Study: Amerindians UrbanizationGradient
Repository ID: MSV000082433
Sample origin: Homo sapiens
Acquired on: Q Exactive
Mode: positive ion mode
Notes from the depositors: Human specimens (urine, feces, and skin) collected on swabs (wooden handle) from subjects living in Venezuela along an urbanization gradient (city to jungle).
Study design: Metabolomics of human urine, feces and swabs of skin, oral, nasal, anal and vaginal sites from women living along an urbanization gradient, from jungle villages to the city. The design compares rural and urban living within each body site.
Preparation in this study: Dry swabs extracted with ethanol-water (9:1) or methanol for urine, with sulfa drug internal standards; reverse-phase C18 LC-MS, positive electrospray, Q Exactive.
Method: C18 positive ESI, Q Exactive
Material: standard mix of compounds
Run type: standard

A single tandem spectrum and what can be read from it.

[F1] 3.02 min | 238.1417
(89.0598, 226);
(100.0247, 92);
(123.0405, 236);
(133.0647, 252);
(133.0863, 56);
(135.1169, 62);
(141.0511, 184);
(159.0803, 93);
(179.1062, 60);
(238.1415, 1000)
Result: Ion C11H21NNaO3+, likely [M+Na]+ of C11H21NO3; structure open. Another ion of the same compound would help confirm this.
Peaks:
  133.0647: C9H9O+
  135.1169: C10H15+
  179.1062: C11H15O2+
  238.1415: C11H21NNaO3+ (precursor)
